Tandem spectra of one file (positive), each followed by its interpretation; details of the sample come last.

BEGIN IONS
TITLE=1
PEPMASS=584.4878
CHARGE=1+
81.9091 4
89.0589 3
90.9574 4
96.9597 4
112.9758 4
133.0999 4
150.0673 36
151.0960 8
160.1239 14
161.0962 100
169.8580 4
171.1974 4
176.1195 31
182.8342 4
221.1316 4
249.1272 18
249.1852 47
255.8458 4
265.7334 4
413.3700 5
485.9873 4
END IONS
No annotation. It comes off at 1391 s.

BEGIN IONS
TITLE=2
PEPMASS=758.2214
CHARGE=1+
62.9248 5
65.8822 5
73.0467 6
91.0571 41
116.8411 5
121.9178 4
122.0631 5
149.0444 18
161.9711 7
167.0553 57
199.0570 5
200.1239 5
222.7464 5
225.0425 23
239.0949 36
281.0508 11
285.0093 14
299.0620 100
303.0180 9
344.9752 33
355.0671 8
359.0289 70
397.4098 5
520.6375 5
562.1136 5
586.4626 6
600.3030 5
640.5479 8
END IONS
No confident match or formula. It comes off at 1404 s.

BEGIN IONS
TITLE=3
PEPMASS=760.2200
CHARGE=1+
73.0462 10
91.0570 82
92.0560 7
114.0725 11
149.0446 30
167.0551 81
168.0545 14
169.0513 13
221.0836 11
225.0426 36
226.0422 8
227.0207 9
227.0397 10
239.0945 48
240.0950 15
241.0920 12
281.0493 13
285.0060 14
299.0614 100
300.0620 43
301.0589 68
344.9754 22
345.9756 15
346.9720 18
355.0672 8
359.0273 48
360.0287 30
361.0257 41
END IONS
Unknown. It comes off at 1414 s.

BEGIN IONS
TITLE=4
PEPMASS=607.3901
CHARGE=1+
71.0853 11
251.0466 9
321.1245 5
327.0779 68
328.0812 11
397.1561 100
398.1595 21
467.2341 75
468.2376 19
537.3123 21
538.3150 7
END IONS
C38H56O4P+; most likely C38H55O4P as [M+H]+. No structure assigned. Likely class: Organic phosphoric acids and derivatives. It comes off at 1455 s.
Peak formulas, by exact mass: 537.3123 C33H46O4P+; 467.2341 C28H36O4P+; 397.1561 C23H26O4P+; 327.0779 C18H16O4P+; 321.1245 C17H22O4P+; 251.0466 C12H12O4P+; 71.0853 C5H11+
Ranked candidates for C38H55O4P [M+H]+: CCC(C)(C)c1ccc(OP(=O)(Oc2ccccc2)Oc2ccc(C(C)(C)CC)cc2C(C)(C)CC)c(C(C)(C)CC)c1 (in silico) (11%); CCC(C)(C)c1ccc(OP(=O)(Oc2ccc(C(C)(C)CC)cc2)Oc2ccc(C(C)(C)CC)cc2C(C)(C)CC)cc1 (in silico) (5%); not listed (84%)

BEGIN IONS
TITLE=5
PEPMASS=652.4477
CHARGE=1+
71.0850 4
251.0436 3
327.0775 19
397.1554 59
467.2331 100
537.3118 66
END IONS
Not annotated. It comes off at 1461 s.

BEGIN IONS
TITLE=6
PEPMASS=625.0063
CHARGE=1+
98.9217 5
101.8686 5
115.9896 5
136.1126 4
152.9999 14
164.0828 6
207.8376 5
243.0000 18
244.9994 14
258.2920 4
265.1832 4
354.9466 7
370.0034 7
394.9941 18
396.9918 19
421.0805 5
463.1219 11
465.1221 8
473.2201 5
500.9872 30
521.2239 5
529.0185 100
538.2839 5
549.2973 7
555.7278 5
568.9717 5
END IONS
Not annotated. It comes off at 1462 s.

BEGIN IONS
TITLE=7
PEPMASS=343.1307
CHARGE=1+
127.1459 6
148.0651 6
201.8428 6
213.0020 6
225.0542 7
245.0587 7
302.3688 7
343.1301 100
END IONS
Unassigned. It comes off at 1471 s.

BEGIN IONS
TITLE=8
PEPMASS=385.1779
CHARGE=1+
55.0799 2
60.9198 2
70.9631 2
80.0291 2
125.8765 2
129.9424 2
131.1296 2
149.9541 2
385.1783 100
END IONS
No annotation. It comes off at 1479 s.

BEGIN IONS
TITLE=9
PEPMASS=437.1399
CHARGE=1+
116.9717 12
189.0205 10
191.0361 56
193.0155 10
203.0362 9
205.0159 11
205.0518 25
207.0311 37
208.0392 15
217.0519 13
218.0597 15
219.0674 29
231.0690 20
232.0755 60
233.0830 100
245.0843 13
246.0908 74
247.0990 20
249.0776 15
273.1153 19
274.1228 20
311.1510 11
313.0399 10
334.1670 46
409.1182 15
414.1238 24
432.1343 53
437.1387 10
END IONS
Unknown. It comes off at 1494 s.

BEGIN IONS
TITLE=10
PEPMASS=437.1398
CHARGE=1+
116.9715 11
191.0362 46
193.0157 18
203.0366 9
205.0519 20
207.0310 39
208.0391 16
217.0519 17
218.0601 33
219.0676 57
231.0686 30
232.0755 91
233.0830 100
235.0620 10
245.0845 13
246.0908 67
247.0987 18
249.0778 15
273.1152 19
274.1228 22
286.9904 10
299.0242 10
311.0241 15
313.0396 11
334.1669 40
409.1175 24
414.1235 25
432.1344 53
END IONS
Unknown. It comes off at 1495 s.

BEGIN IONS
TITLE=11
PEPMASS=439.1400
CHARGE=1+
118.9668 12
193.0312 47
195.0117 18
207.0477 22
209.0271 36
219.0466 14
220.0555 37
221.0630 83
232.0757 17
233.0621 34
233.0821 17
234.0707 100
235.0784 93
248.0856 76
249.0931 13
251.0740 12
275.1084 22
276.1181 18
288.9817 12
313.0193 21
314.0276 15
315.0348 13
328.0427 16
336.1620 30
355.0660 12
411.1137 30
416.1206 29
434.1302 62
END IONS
Not annotated. It comes off at 1496 s.

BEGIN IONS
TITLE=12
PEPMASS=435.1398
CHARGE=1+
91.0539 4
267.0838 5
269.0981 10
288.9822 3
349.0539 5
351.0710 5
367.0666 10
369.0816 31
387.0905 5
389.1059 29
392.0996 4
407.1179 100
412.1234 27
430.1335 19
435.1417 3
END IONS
Not annotated. It comes off at 1501 s.

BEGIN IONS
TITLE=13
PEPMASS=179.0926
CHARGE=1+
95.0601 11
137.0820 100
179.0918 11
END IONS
The ion is C8H11N4O+. It comes off at 1503 s.
Peak formulas, by exact mass: 179.0918 precursor; 137.0820 C6H9N4+; 95.0601 C5H7N2+

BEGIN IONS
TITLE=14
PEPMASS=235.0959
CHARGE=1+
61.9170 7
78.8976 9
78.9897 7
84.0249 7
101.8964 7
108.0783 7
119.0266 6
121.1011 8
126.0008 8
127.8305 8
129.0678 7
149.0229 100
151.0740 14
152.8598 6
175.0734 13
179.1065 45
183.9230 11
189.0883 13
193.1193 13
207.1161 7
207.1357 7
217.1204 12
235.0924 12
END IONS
The ion is C13H15O4+. It comes off at 1512 s.
Peak formulas, by exact mass: 179.1065 C11H15O2+; 149.0229 C8H5O3+; 121.1011 C9H13+

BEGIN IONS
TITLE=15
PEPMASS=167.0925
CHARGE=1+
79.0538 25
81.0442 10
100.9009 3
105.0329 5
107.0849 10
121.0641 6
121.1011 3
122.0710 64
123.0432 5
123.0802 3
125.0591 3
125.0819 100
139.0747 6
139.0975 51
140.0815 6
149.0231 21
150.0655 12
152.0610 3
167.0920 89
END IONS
Unknown. It comes off at 1525 s.

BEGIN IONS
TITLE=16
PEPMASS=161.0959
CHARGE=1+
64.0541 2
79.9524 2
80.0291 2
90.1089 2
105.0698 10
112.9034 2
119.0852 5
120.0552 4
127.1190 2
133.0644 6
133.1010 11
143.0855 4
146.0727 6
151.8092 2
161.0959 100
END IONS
The ion is C11H13O+. It comes off at 1590 s.
Peak formulas, by exact mass: 161.0959 precursor; 146.0727 C10H10O+•; 143.0855 C11H11+; 133.1010 C10H13+; 133.0644 C9H9O+; 119.0852 C9H11+; 105.0698 C8H9+

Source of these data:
Source given for the study: environmental samples
MS platform: Q Exactive
Preparation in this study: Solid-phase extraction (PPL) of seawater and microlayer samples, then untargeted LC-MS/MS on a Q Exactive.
Material: filter
Extract: solid-phase extraction (PPL)
Setting: seaspray mesocosm
Dataset: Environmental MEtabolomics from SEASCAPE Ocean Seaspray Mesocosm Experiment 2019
